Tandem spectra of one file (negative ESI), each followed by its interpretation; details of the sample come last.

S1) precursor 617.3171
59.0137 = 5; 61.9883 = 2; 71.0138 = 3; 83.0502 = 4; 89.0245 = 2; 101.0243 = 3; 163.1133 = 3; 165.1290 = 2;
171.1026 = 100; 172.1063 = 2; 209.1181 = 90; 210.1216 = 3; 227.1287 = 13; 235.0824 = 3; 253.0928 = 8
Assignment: C30H49O13-; most likely C30H50O13 as [M-H]-. No structure assigned. Class: Fatty Acyls. CE 27.5.
Peaks: 59.0137: C2H3O2- | 83.0502: C5H7O- | 171.1026: C9H15O3- | 209.1181: C12H17O3- | 227.1287: C12H19O4- | 253.0928: C9H17O8-

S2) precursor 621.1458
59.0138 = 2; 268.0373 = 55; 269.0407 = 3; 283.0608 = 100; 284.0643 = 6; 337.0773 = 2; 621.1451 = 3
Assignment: C28H29O16-; most likely C28H30O16 as [M-H]-. No structure assigned. CE 27.5.
Peaks: 268.0373: C15H8O5-• | 283.0608: C16H11O5- | 621.1451: C28H29O16- (precursor)

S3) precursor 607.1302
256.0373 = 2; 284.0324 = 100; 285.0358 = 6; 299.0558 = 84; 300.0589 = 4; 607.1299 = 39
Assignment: C27H27O16-; most likely C27H28O16 as [M-H]-. No structure assigned. CE 27.5.
Peaks: 284.0324: C15H8O6-• | 299.0558: C16H11O6- | 607.1299: C27H27O16- (precursor)

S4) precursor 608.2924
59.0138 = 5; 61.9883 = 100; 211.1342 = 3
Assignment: Formula only (level 4): ion C27H46NO14-; adduct uncertain. CE 27.5.
Peaks: 59.0138: C2H3O2-

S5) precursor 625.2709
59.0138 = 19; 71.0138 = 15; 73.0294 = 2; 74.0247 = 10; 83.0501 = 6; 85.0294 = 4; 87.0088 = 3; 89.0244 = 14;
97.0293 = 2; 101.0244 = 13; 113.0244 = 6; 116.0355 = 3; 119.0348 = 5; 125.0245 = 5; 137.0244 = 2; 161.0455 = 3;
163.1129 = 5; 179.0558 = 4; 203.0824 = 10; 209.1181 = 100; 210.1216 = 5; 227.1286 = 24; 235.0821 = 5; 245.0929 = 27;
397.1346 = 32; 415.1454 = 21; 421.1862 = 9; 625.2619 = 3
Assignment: Composition C27H45O16-; not identified further. CE 27.5.
Peaks: 59.0138: C2H3O2- | 71.0138: C3H3O2- | 83.0501: C5H7O- | 85.0294: C4H5O2- | 89.0244: C3H5O3- | 101.0244: C4H5O3- | 113.0244: C5H5O3- | 119.0348: C4H7O4- | 125.0245: C6H5O3- | 163.1129: C11H15O- | 209.1181: C12H17O3- | 227.1286: C12H19O4- | 235.0821: C9H15O7- | 397.1346: C15H25O12- | 415.1454: C15H27O13-

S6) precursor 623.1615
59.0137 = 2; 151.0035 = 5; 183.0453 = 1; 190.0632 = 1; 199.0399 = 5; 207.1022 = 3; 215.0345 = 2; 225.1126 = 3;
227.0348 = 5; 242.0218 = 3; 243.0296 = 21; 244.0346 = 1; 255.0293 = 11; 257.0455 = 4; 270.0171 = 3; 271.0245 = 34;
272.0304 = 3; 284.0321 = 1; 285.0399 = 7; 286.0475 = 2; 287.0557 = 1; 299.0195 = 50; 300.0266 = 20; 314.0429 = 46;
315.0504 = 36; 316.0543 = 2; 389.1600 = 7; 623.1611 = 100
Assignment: Neutral formula C28H32O16 ([M-H]-); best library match isorhamnetin-3-O-rutinoside, SMILES COc1cc(-c2oc3cc(O)cc(O)c3c(=O)c2OC2OC(COC3OC(C)C(O)C(O)C3O)C(O)C(O)C2O)ccc1O. Alternative with the same formula: COc1cc(-c2oc3cc(O)cc(O)c3c(=O)c2OCC2OC(OC3OC(C)C(O)C(O)C3O)C(O)C(O)C2O)ccc1O. CE 27.5.
Peaks: 183.0453: C12H7O2- | 199.0399: C12H7O3- | 215.0345: C12H7O4- | 227.0348: C13H7O4- | 243.0296: C13H7O5- | 257.0455: C14H9O5- | 287.0557: C15H11O6- | 314.0429: C16H10O7-• | 623.1611: C28H31O16- (precursor)

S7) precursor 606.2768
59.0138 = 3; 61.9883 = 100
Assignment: The ion is best explained as C27H44NO14-. CE 27.5.

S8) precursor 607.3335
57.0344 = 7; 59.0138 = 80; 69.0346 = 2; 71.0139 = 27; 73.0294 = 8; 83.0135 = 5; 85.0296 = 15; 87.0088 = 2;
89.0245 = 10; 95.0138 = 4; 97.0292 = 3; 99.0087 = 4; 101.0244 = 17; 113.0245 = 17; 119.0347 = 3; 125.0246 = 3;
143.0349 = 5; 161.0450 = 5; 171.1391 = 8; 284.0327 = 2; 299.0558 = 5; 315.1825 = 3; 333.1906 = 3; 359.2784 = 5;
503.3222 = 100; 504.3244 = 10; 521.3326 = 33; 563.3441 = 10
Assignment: Composition C29H51O13-; not identified further. CE 27.5.
Peaks: 57.0344: C3H5O- | 59.0138: C2H3O2- | 71.0139: C3H3O2- | 73.0294: C3H5O2- | 83.0135: C4H3O2- | 85.0296: C4H5O2- | 89.0245: C3H5O3- | 95.0138: C5H3O2- | 101.0244: C4H5O3- | 113.0245: C5H5O3- | 143.0349: C6H7O4- | 161.0450: C6H9O5- | 171.1391: C10H19O2- | 299.0558: C16H11O6- | 503.3222: C26H47O9- | 521.3326: C26H49O10- (C3H2O3 lost) | 563.3441: C28H51O11- (CO2 lost)

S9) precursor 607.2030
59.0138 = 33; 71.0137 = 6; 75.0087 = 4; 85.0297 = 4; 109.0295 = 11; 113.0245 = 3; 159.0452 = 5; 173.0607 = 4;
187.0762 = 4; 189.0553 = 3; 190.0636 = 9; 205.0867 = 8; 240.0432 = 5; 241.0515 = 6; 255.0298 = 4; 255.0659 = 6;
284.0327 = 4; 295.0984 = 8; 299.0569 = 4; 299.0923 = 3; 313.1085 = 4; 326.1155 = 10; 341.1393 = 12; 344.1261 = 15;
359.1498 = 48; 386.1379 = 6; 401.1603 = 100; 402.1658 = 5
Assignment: C29H35O14-; most likely C29H36O14 as [M-H]-. No structure assigned. CE 27.5.
Peaks: 59.0138: C2H3O2- | 71.0137: C3H3O2- | 85.0297: C4H5O2- | 109.0295: C6H5O2- | 159.0452: C10H7O2- | 173.0607: C11H9O2- | 187.0762: C12H11O2- | 205.0867: C12H13O3- | 241.0515: C14H9O4- | 255.0659: C15H11O4- | 295.0984: C18H15O4- | 299.0569: C16H11O6- | 313.1085: C18H17O5- | 326.1155: C19H18O5-• | 341.1393: C20H21O5- | 344.1261: C19H20O6-• | 359.1498: C20H23O6- | 401.1603: C22H25O7-

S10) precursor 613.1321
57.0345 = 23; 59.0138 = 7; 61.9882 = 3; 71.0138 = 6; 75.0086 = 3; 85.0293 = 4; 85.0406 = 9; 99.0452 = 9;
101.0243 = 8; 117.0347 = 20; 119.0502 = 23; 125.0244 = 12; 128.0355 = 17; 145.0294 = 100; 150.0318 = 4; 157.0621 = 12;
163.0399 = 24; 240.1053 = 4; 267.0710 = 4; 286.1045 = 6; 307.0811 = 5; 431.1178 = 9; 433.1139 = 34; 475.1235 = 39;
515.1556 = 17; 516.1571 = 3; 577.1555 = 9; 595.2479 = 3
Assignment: C27H30ClO14-; most likely C27H30O14 as [M+Cl]-. No structure assigned. CE 27.5.
Peaks: 57.0345: C3H5O- | 59.0138: C2H3O2- | 71.0138: C3H3O2- | 99.0452: C5H7O2- | 101.0243: C4H5O3- | 117.0347: C8H5O- | 119.0502: C8H7O- | 125.0244: C6H5O3- | 145.0294: C9H5O2- | 163.0399: C9H7O3- | 307.0811: C9H20ClO9- | 515.1556: C26H27O11- (CH3ClO3 lost) | 577.1555: C27H29O14- (HCl lost)
Chance of each structure for C27H30O14 [M+Cl]-: Cc1occc(=O)c1OC1OC(COC(=O)CC(C)(O)CC(=O)O)C(O)C(O)C1OC(=O)C=Cc1ccc(O)cc1: 25% | Cc1occc(=O)c1OC1OC(COC(=O)CC(C)(O)CC(=O)O)C(O)C(OC(=O)C=Cc2ccc(O)cc2)C1O: 24% | Cc1occc(=O)c1OC1OC(COC(=O)CC(C)(O)CC(=O)O)C(OC(=O)C=Cc2ccc(O)cc2)C(O)C1O: 15% | not listed: 36%

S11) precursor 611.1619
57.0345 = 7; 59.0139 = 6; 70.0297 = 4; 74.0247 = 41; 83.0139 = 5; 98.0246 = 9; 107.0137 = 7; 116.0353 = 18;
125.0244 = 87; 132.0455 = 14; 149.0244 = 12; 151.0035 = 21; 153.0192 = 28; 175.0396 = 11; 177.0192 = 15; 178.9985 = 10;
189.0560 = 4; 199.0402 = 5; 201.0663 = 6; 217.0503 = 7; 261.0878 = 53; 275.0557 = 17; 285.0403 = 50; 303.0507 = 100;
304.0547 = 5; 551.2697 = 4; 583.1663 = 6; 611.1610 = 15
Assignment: C27H31O16-; most likely C27H32O16 as [M-H]-. No structure assigned. Class: Flavonoids. CE 27.5.
Peaks: 57.0345: C3H5O- | 59.0139: C2H3O2- | 83.0139: C4H3O2- | 125.0244: C6H5O3- | 149.0244: C8H5O3- | 153.0192: C7H5O4- | 175.0396: C10H7O3- | 177.0192: C9H5O4- | 199.0402: C12H7O3- | 217.0503: C12H9O4- | 275.0557: C14H11O6- | 285.0403: C15H9O6- | 303.0507: C15H11O7- | 583.1663: C26H31O15- (CO lost) | 611.1610: C27H31O16- (precursor)

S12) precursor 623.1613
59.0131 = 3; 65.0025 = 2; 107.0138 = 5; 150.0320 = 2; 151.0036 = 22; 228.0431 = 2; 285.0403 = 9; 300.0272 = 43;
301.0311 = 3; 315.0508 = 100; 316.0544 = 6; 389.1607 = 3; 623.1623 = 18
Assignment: C28H31O16-; most likely C28H32O16 as [M-H]-. No structure assigned. CE 27.5.
Peaks: 285.0403: C15H9O6- | 300.0272: C15H8O7-• | 315.0508: C16H11O7- | 623.1623: C28H31O16- (precursor)

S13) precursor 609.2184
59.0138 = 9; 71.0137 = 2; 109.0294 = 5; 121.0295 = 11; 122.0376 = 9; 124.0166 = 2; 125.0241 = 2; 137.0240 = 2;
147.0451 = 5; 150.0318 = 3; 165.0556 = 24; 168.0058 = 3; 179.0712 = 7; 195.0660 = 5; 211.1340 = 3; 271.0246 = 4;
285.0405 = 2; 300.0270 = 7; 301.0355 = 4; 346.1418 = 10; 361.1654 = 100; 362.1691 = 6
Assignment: C29H37O14-; most likely C29H38O14 as [M-H]-. No structure assigned. CE 27.5.
Peaks: 59.0138: C2H3O2- | 109.0294: C6H5O2- | 121.0295: C7H5O2- | 147.0451: C9H7O2- | 165.0556: C9H9O3- | 179.0712: C10H11O3- | 195.0660: C10H11O4- | 301.0355: C15H9O7- | 361.1654: C20H25O6-
Chance of each structure for C29H38O14 [M-H]-: COc1cc(CC(CO)C(CO)Cc2ccc(OC3OC(COC(=O)CC(=O)O)C(O)C(O)C3O)c(OC)c2)ccc1O (in silico): 15% | not listed: 85%

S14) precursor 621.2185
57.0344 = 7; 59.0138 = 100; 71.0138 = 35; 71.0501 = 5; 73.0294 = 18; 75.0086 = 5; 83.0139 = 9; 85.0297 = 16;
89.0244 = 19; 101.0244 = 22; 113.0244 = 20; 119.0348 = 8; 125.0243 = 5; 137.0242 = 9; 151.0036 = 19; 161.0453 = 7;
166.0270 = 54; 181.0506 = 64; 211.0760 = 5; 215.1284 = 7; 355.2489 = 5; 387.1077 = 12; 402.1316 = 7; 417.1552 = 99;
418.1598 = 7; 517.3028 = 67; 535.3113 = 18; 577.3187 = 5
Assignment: C30H37O14-; most likely C30H38O14 as [M-H]-. No structure assigned. Class: Lignan glycosides. CE 27.5.
Peaks: 57.0344: C3H5O- | 59.0138: C2H3O2- | 71.0138: C3H3O2- | 71.0501: C4H7O- | 73.0294: C3H5O2- | 75.0086: C2H3O3- | 83.0139: C4H3O2- | 85.0297: C4H5O2- | 89.0244: C3H5O3- | 101.0244: C4H5O3- | 113.0244: C5H5O3- | 119.0348: C4H7O4- | 125.0243: C6H5O3- | 137.0242: C7H5O3- | 161.0453: C6H9O5- | 166.0270: C8H6O4-• | 181.0506: C9H9O4- | 211.0760: C14H11O2- | 215.1284: C11H19O4- | 417.1552: C22H25O8-
Chance of each structure for C30H38O14 [M-H]-: COc1cc(C2OCC3C(c4cc(OC)c(OC5OC(COC(C)=O)C(O)C(O)C5O)c(OC)c4)OCC23)cc(OC)c1O: 26% | not listed: 74%

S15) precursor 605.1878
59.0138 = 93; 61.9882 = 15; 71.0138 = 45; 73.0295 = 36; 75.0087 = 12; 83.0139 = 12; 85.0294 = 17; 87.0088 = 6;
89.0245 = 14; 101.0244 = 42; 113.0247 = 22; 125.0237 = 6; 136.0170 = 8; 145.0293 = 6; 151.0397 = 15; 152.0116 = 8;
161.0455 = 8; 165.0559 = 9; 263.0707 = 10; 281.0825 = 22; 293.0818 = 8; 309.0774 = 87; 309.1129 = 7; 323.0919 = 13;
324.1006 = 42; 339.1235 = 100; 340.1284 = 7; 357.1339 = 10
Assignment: Composition C29H33O14-; not identified further. CE 27.5.
Peaks: 59.0138: C2H3O2- | 71.0138: C3H3O2- | 73.0295: C3H5O2- | 75.0087: C2H3O3- | 83.0139: C4H3O2- | 85.0294: C4H5O2- | 87.0088: C3H3O3- | 89.0245: C3H5O3- | 101.0244: C4H5O3- | 113.0247: C5H5O3- | 125.0237: C6H5O3- | 145.0293: C9H5O2- | 151.0397: C8H7O3- | 161.0455: C6H9O5- | 165.0559: C9H9O3- | 281.0825: C17H13O4- | 293.0818: C18H13O4- | 309.0774: C18H13O5- | 309.1129: C19H17O4- | 323.0919: C19H15O5- | 324.1006: C19H16O5-• | 339.1235: C20H19O5- | 357.1339: C20H21O6-

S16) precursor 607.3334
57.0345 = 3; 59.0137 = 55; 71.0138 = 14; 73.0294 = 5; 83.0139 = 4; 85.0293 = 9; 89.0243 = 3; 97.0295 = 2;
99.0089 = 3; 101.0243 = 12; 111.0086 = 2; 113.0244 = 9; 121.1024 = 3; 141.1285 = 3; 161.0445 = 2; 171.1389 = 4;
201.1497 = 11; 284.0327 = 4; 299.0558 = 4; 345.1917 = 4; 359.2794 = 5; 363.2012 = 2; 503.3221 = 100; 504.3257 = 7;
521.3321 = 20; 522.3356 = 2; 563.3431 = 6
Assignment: C29H51O13-; most likely C29H52O13 as [M-H]-. No structure assigned. CE 27.5.
Peaks: 59.0137: C2H3O2- | 71.0138: C3H3O2- | 73.0294: C3H5O2- | 83.0139: C4H3O2- | 85.0293: C4H5O2- | 101.0243: C4H5O3- | 113.0244: C5H5O3- | 201.1497: C11H21O3- | 503.3221: C26H47O9- | 563.3431: C28H51O11- (CO2 lost)

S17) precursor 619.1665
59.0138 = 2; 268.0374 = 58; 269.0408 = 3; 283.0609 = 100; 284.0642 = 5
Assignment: C29H31O15-; most likely C29H32O15 as [M-H]-. No structure assigned. Class: Flavonoids. CE 27.5.
Peaks: 268.0374: C15H8O5-• | 283.0609: C16H11O5-
Chance of each structure for C29H32O15 [M-H]-: COc1ccc(-c2cc(=O)c3c(O)cc(OC4OC(COC(C)=O)C(O)C(O)C4OC4OCC(O)(CO)C4O)cc3o2)cc1 (in silico): 21% | not listed: 79%

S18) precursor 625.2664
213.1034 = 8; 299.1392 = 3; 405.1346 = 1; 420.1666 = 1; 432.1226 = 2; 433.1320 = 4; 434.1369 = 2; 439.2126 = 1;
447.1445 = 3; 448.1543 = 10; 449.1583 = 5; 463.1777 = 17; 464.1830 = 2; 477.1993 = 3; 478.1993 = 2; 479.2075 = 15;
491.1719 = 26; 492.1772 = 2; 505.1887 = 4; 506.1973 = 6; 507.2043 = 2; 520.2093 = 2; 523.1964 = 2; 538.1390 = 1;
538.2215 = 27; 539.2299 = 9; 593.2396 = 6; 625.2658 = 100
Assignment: C35H37N4O7-; most likely C35H38N4O7 as [M-H]-. No structure assigned. CE 27.5.
Peaks: 213.1034: C13H13N2O- | 405.1346: C24H21O6- | 433.1320: C26H17N4O3- | 434.1369: C23H20N3O6- | 439.2126: C26H31O6- | 477.1993: C34H25N2O- | 478.1993: C26H28N3O6- | 479.2075: C28H31O7- | 491.1719: C29H23N4O4- | 505.1887: C30H25N4O4- | 506.1973: C32H28NO5- | 507.2043: C30H27N4O4- | 520.2093: C28H30N3O7- | 538.2215: C31H30N4O5-• | 539.2299: C31H31N4O5- (C4H6O2 lost) | 593.2396: C34H33N4O6- (CH4O lost) | 625.2658: C35H37N4O7- (precursor)

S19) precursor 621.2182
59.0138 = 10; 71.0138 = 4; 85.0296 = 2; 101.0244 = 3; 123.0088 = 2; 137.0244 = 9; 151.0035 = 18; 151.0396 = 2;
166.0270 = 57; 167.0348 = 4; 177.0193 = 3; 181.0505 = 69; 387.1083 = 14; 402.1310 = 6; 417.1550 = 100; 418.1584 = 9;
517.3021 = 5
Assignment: C30H37O14-; most likely C30H38O14 as [M-H]-. No structure assigned. Class: Lignan glycosides. CE 27.5.
Peaks: 59.0138: C2H3O2- | 137.0244: C7H5O3- | 166.0270: C8H6O4-• | 181.0505: C9H9O4- | 387.1083: C20H19O8- | 417.1550: C22H25O8-
Chance of each structure for C30H38O14 [M-H]-: COc1cc(C2OCC3C(c4cc(OC)c(OC5OC(COC(C)=O)C(O)C(O)C5O)c(OC)c4)OCC23)cc(OC)c1O: 26% | not listed: 74%

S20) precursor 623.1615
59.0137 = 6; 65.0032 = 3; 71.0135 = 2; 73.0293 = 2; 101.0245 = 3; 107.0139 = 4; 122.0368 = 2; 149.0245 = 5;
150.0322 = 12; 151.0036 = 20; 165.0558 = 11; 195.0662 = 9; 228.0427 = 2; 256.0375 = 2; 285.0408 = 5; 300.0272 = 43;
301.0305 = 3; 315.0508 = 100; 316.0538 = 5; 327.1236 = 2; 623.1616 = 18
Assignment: C28H31O16-; most likely C28H32O16 as [M-H]-. No structure assigned. CE 27.5.
Peaks: 59.0137: C2H3O2- | 149.0245: C8H5O3- | 150.0322: C8H6O3-• | 165.0558: C9H9O3- | 195.0662: C10H11O4- | 285.0408: C15H9O6- | 300.0272: C15H8O7-• | 315.0508: C16H11O7- | 623.1616: C28H31O16- (precursor)

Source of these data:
Source given for the study: Robinia pseudoacacia
Acquired on: Q Exactive
Study: Reference metabolome of Robinia pseudoacacia, several tissues, redundant spectra removed
